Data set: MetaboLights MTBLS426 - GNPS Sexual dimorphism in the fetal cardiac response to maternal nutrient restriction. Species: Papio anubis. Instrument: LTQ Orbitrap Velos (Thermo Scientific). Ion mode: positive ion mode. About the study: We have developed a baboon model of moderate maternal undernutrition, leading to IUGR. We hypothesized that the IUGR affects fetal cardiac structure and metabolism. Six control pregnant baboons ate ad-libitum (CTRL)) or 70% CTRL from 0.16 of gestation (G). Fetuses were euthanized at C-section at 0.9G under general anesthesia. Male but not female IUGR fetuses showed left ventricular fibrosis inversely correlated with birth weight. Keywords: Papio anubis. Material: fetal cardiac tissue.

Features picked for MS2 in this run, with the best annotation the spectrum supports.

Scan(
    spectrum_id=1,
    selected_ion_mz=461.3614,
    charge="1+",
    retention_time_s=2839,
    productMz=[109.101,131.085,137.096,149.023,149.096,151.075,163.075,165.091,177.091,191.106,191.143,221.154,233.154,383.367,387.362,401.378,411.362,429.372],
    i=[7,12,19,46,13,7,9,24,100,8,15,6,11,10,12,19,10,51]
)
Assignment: Ion formula probably C29H49O4+. Confidence 0.83.
Annotated peaks: 387.362 C27H47O+ (loss of C2H2O3) | 383.367 C28H47+ (loss of CH2O4) | 233.154 C15H21O2+ | 221.154 C14H21O2+ | 191.143 C13H19O+ | 191.106 C12H15O2+ | 177.091 C11H13O2+ | 165.091 C10H13O2+ | 163.075 C10H11O2+ | 151.075 C9H11O2+ | 149.096 C10H13O+ | 149.023 C8H5O3+ | 137.096 C9H13O+ | 131.085 C10H11+ | 109.101 C8H13+

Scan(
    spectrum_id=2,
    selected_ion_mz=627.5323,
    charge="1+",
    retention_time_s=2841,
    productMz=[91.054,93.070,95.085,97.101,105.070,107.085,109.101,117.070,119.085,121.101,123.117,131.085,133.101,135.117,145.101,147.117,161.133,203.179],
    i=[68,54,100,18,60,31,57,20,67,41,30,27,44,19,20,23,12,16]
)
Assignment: Ion C41H71O4+, likely [M+H-H2O]+ of C41H72O5; structure open. Class: Glycerolipids. Confidence 0.96.
Annotated peaks: 203.179 C15H23+ | 161.133 C12H17+ | 147.117 C11H15+ | 145.101 C11H13+ | 135.117 C10H15+ | 133.101 C10H13+ | 131.085 C10H11+ | 123.117 C9H15+ | 121.101 C9H13+ | 119.085 C9H11+ | 117.070 C9H9+ | 109.101 C8H13+ | 107.085 C8H11+ | 105.070 C8H9+ | 97.101 C7H13+ | 95.085 C7H11+ | 93.070 C7H9+ | 91.054 C7H7+

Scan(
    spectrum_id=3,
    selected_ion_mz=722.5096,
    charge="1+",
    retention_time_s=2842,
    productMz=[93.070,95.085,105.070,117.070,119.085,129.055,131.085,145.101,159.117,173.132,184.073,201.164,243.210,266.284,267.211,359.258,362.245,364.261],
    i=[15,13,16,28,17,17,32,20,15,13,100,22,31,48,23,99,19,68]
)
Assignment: Composition C41H73NO7P+; not identified further. Class: Glycerophospholipids. Confidence 1.00.
Annotated peaks: 362.245 C18H37NO4P+ | 359.258 C23H35O3+ | 267.211 C20H27+ | 266.284 C18H36N+ | 243.210 C18H27+ | 201.164 C15H21+ | 184.073 C5H15NO4P+ | 173.132 C13H17+ | 159.117 C12H15+ | 145.101 C11H13+ | 131.085 C10H11+ | 129.055 C6H9O3+ | 119.085 C9H11+ | 117.070 C9H9+ | 105.070 C8H9+ | 95.085 C7H11+ | 93.070 C7H9+

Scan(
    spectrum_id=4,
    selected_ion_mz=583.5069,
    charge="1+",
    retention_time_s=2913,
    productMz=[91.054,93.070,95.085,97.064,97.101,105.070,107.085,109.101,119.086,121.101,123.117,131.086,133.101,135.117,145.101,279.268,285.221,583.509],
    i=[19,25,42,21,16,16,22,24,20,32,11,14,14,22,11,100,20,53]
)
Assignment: Ion formula probably C39H67O3+. Confidence 0.51.
Annotated peaks: 583.509 C39H67O3+ precursor | 285.221 C20H29O+ | 279.268 C19H35O+ | 145.101 C11H13+ | 135.117 C10H15+ | 133.101 C10H13+ | 131.086 C10H11+ | 123.117 C9H15+ | 121.101 C9H13+ | 119.086 C9H11+ | 109.101 C8H13+ | 107.085 C8H11+ | 105.070 C8H9+ | 97.101 C7H13+ | 97.064 C6H9O+ | 95.085 C7H11+ | 93.070 C7H9+ | 91.054 C7H7+

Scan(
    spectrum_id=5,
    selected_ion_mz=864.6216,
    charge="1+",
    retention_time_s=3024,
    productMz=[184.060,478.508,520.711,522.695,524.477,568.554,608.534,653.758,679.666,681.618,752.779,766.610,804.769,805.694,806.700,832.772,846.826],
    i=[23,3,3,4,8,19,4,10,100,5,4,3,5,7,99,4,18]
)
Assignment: Not annotated.

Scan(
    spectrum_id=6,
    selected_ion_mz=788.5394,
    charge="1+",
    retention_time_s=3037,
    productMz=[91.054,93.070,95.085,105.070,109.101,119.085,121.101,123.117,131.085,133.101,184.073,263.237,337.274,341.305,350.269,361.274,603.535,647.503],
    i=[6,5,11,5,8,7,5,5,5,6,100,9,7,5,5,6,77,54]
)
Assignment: Lipid: PS 36:2 (C42H78NO10P, [M+H]+).
Annotated peaks: 603.535 C39H71O4+ | 361.274 C23H37O3+ | 350.269 C21H36NO3+ | 341.305 C21H41O3+ | 337.274 C21H37O3+ | 263.237 C18H31O+ | 133.101 C10H13+ | 131.085 C10H11+ | 123.117 C9H15+ | 121.101 C9H13+ | 119.085 C9H11+ | 109.101 C8H13+ | 105.070 C8H9+ | 95.085 C7H11+ | 93.070 C7H9+ | 91.054 C7H7+

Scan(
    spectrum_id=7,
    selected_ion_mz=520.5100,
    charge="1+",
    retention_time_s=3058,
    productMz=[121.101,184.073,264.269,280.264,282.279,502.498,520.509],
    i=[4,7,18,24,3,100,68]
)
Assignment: Composition C34H66NO2+; not identified further. Confidence 1.00.
Annotated peaks: 520.509 C34H66NO2+ precursor | 502.498 C34H64NO+ (loss of H2O) | 280.264 C18H34NO+ | 264.269 C18H34N+

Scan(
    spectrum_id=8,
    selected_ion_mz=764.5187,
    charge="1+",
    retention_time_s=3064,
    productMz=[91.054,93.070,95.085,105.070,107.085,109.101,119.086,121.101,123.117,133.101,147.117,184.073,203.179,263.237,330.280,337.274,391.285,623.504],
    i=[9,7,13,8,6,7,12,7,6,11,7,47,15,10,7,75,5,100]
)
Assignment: Composition C43H75NO8P+; not identified further. Confidence 1.00.
Annotated peaks: 623.504 C41H67O4+ | 391.285 C24H39O4+ | 337.274 C21H37O3+ | 330.280 C22H36NO+ | 263.237 C18H31O+ | 203.179 C15H23+ | 184.073 C5H15NO4P+ | 147.117 C11H15+ | 133.101 C10H13+ | 123.117 C9H15+ | 121.101 C9H13+ | 119.086 C9H11+ | 109.101 C8H13+ | 107.085 C8H11+ | 105.070 C8H9+ | 95.085 C7H11+ | 93.070 C7H9+ | 91.054 C7H7+

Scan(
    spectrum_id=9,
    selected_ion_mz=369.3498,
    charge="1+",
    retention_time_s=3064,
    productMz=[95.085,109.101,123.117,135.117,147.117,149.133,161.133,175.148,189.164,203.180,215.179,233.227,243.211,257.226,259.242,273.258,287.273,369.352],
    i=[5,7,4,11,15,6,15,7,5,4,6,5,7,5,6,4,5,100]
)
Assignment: Composition C27H45+; not identified further. Class: Steroids and steroid derivatives. Confidence 1.00.
Annotated peaks: 369.352 C27H45+ precursor | 287.273 C21H35+ (loss of C6H10) | 273.258 C20H33+ (loss of C7H12) | 259.242 C19H31+ | 257.226 C19H29+ | 243.211 C18H27+ | 233.227 C17H29+ | 215.179 C16H23+ | 203.180 C15H23+ | 189.164 C14H21+ | 175.148 C13H19+ | 161.133 C12H17+ | 149.133 C11H17+ | 147.117 C11H15+ | 135.117 C10H15+ | 123.117 C9H15+ | 109.101 C8H13+ | 95.085 C7H11+

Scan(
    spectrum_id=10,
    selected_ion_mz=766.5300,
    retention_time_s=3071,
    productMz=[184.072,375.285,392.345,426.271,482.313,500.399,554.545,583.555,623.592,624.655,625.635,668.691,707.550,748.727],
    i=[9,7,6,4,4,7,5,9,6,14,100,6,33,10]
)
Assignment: Unknown.

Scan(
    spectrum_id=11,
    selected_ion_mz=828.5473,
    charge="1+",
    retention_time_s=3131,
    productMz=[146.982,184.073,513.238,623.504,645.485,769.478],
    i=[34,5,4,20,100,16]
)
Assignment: Ion C46H80NNaO8P+, likely [M+Na]+ of C46H80NO8P; structure open. Confidence 0.98.
Annotated peaks: 769.478 C43H71NaO8P+ (loss of C3H9N) | 513.238 C27H39NaO6P+ | 146.982 C2H5NaO4P+

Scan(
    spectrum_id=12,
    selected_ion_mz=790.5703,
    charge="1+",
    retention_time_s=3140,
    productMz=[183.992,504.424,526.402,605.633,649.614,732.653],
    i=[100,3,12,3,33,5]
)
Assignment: No confident match or formula.

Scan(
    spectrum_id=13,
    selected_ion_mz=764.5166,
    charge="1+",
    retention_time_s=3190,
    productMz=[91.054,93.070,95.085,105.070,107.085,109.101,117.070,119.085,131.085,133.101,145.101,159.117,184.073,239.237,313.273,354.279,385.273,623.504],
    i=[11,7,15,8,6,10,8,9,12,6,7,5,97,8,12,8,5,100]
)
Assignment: Composition C43H75NO8P+; not identified further. Class: Glycerophospholipids. Confidence 1.00.
Annotated peaks: 623.504 C41H67O4+ | 385.273 C25H37O3+ | 354.279 C24H36NO+ | 313.273 C19H37O3+ | 239.237 C16H31O+ | 184.073 C5H15NO4P+ | 159.117 C12H15+ | 145.101 C11H13+ | 133.101 C10H13+ | 131.085 C10H11+ | 119.085 C9H11+ | 117.070 C9H9+ | 109.101 C8H13+ | 107.085 C8H11+ | 105.070 C8H9+ | 95.085 C7H11+ | 93.070 C7H9+ | 91.054 C7H7+

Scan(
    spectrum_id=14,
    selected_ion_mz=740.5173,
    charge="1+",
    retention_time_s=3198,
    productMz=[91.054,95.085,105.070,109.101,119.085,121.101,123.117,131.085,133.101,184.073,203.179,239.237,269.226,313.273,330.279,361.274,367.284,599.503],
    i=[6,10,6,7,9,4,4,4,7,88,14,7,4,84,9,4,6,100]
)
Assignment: Composition C41H75NO8P+; not identified further. Class: Glycerophospholipids. Confidence 1.00.
Annotated peaks: 599.503 C39H67O4+ | 367.284 C22H39O4+ | 330.279 C22H36NO+ | 313.273 C19H37O3+ | 269.226 C20H29+ | 239.237 C16H31O+ | 203.179 C15H23+ | 184.073 C5H15NO4P+ | 133.101 C10H13+ | 123.117 C9H15+ | 121.101 C9H13+ | 119.085 C9H11+ | 109.101 C8H13+ | 105.070 C8H9+ | 95.085 C7H11+ | 91.054 C7H7+

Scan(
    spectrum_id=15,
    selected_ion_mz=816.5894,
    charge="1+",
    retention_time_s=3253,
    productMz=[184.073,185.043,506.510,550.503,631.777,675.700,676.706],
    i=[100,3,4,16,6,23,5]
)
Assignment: ether phosphatidylcholine; PC O-40:8; C48H82NO7P; [M+H]+.
Annotated peaks: 184.073 C5H15NO4P+

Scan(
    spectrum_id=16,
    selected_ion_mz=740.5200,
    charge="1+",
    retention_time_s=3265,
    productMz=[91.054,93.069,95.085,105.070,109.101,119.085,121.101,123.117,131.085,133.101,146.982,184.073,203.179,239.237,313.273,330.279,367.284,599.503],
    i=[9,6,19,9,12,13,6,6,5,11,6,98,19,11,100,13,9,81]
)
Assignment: Composition C41H75NO8P+; not identified further. Confidence 1.00.
Annotated peaks: 599.503 C39H67O4+ | 367.284 C22H39O4+ | 330.279 C22H36NO+ | 313.273 C19H37O3+ | 239.237 C16H31O+ | 203.179 C15H23+ | 184.073 C5H15NO4P+ | 133.101 C10H13+ | 131.085 C10H11+ | 123.117 C9H15+ | 121.101 C9H13+ | 119.085 C9H11+ | 109.101 C8H13+ | 105.070 C8H9+ | 95.085 C7H11+ | 93.069 C7H9+ | 91.054 C7H7+

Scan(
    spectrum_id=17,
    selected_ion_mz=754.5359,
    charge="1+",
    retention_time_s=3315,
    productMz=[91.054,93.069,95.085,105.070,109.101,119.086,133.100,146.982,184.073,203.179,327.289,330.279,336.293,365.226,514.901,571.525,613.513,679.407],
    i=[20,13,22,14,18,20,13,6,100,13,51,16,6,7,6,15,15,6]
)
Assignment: Composition C42H77NO8P+; not identified further. Confidence 1.00.
Annotated peaks: 365.226 C28H29+ | 330.279 C22H36NO+ | 327.289 C20H39O3+ | 203.179 C15H23+ | 184.073 C5H15NO4P+ | 133.100 C10H13+ | 119.086 C9H11+ | 109.101 C8H13+ | 105.070 C8H9+ | 95.085 C7H11+ | 93.069 C7H9+ | 91.054 C7H7+

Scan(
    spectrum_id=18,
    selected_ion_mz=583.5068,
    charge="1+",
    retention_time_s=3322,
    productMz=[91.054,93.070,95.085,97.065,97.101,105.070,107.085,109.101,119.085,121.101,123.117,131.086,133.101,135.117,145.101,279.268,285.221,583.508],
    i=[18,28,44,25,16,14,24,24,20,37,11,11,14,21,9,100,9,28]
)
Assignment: Ion formula probably C39H67O3+. Confidence 0.51.
Annotated peaks: 583.508 C39H67O3+ precursor | 285.221 C20H29O+ | 279.268 C19H35O+ | 145.101 C11H13+ | 135.117 C10H15+ | 133.101 C10H13+ | 131.086 C10H11+ | 123.117 C9H15+ | 121.101 C9H13+ | 119.085 C9H11+ | 109.101 C8H13+ | 107.085 C8H11+ | 105.070 C8H9+ | 97.101 C7H13+ | 97.065 C6H9O+ | 95.085 C7H11+ | 93.070 C7H9+ | 91.054 C7H7+

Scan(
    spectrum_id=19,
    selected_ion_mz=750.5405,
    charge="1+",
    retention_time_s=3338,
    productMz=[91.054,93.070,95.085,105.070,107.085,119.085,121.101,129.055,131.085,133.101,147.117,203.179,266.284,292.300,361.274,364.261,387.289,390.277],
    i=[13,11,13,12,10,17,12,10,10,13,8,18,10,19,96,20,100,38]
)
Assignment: Composition C43H77NO7P+; not identified further. Confidence 1.00.
Annotated peaks: 387.289 C25H39O3+ | 364.261 C18H39NO4P+ | 361.274 C23H37O3+ | 292.300 C20H38N+ | 266.284 C18H36N+ | 203.179 C15H23+ | 147.117 C11H15+ | 133.101 C10H13+ | 131.085 C10H11+ | 129.055 C6H9O3+ | 121.101 C9H13+ | 119.085 C9H11+ | 107.085 C8H11+ | 105.070 C8H9+ | 95.085 C7H11+ | 93.070 C7H9+ | 91.054 C7H7+

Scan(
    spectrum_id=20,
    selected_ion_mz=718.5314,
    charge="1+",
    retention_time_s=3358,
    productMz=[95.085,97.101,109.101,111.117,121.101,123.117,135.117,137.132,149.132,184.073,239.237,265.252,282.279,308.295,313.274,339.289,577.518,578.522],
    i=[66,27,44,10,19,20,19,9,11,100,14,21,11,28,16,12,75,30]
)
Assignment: Composition C39H77NO8P+; not identified further. Confidence 1.00.
Annotated peaks: 577.518 C37H69O4+ | 339.289 C21H39O3+ | 313.274 C19H37O3+ | 308.295 C20H38NO+ | 282.279 C18H36NO+ | 265.252 C18H33O+ | 239.237 C16H31O+ | 184.073 C5H15NO4P+ | 149.132 C11H17+ | 137.132 C10H17+ | 135.117 C10H15+ | 123.117 C9H15+ | 121.101 C9H13+ | 111.117 C8H15+ | 109.101 C8H13+ | 97.101 C7H13+ | 95.085 C7H11+

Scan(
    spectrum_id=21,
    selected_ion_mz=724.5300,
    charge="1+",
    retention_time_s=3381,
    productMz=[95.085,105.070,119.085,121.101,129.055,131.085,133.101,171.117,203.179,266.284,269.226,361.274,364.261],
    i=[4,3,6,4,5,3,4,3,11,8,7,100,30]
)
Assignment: Composition C41H75NO7P+; not identified further. Confidence 1.00.
Annotated peaks: 364.261 C18H39NO4P+ | 361.274 C23H37O3+ | 269.226 C20H29+ | 266.284 C18H36N+ | 203.179 C15H23+ | 133.101 C10H13+ | 129.055 C6H9O3+ | 119.085 C9H11+

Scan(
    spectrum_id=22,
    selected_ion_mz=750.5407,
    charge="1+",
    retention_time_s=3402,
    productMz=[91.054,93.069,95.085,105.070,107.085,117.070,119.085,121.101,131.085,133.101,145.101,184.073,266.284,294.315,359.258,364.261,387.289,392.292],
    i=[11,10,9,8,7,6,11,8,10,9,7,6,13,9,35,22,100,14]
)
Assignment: Composition C43H77NO7P+; not identified further. Confidence 1.00.
Annotated peaks: 392.292 C20H43NO4P+ | 387.289 C25H39O3+ | 364.261 C18H39NO4P+ | 359.258 C23H35O3+ | 294.315 C20H40N+ | 266.284 C18H36N+ | 184.073 C5H15NO4P+ | 145.101 C11H13+ | 133.101 C10H13+ | 131.085 C10H11+ | 121.101 C9H13+ | 119.085 C9H11+ | 117.070 C9H9+ | 107.085 C8H11+ | 105.070 C8H9+ | 95.085 C7H11+ | 93.069 C7H9+ | 91.054 C7H7+

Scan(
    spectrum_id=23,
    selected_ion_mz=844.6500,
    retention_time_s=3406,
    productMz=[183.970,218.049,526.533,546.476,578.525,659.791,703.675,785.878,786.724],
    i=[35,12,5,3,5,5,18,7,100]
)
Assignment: Not annotated.

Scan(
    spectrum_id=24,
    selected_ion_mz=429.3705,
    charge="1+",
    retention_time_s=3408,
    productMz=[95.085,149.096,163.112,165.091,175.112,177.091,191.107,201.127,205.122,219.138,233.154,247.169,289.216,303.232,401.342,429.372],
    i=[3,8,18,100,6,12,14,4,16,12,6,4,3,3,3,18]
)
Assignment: Composition C29H49O2+; not identified further. Confidence 0.99.
Annotated peaks: 429.372 C29H49O2+ precursor | 233.154 C15H21O2+ | 219.138 C14H19O2+ | 205.122 C13H17O2+ | 191.107 C12H15O2+ | 177.091 C11H13O2+ | 175.112 C12H15O+ | 165.091 C10H13O2+ | 163.112 C11H15O+ | 149.096 C10H13O+

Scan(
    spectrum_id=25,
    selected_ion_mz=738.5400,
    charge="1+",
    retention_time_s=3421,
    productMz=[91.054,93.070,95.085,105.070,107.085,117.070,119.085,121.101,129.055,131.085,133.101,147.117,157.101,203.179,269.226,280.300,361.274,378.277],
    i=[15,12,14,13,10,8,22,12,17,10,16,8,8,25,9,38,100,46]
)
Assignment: Composition C42H77NO7P+; not identified further. Confidence 1.00.
Annotated peaks: 361.274 C23H37O3+ | 280.300 C19H38N+ | 269.226 C20H29+ | 203.179 C15H23+ | 157.101 C12H13+ | 147.117 C11H15+ | 133.101 C10H13+ | 131.085 C10H11+ | 129.055 C6H9O3+ | 121.101 C9H13+ | 119.085 C9H11+ | 117.070 C9H9+ | 107.085 C8H11+ | 105.070 C8H9+ | 95.085 C7H11+ | 93.070 C7H9+ | 91.054 C7H7+

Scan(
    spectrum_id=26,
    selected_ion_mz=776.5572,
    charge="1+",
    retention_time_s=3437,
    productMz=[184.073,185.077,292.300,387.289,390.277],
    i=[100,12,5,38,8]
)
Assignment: Composition C45H79NO7P+; not identified further. Class: Glycerophospholipids. Confidence 1.00.
Annotated peaks: 387.289 C25H39O3+ | 292.300 C20H38N+ | 184.073 C5H15NO4P+

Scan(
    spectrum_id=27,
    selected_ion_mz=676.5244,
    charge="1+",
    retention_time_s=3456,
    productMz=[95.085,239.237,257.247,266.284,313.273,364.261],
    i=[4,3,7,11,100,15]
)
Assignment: Ion C37H75NO7P+, likely [M+H]+ of C37H74NO7P; structure open. Class: Glycerophospholipids. Confidence 0.99.
Annotated peaks: 313.273 C19H37O3+ | 266.284 C18H36N+ | 257.247 C16H33O2+

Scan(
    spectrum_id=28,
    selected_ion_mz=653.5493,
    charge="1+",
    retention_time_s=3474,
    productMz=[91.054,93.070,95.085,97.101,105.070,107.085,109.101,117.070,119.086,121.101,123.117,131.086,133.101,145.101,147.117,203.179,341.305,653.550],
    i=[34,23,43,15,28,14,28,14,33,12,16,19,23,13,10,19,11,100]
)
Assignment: Composition C43H73O4+; not identified further. Confidence 0.98.
Annotated peaks: 653.550 C43H73O4+ precursor | 341.305 C21H41O3+ | 203.179 C15H23+ | 147.117 C11H15+ | 145.101 C11H13+ | 133.101 C10H13+ | 131.086 C10H11+ | 123.117 C9H15+ | 121.101 C9H13+ | 119.086 C9H11+ | 117.070 C9H9+ | 109.101 C8H13+ | 107.085 C8H11+ | 105.070 C8H9+ | 97.101 C7H13+ | 95.085 C7H11+ | 93.070 C7H9+ | 91.054 C7H7+

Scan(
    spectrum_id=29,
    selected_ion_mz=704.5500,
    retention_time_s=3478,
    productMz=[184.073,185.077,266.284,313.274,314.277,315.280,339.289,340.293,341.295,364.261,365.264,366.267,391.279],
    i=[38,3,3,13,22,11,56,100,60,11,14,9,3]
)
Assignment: No annotation.
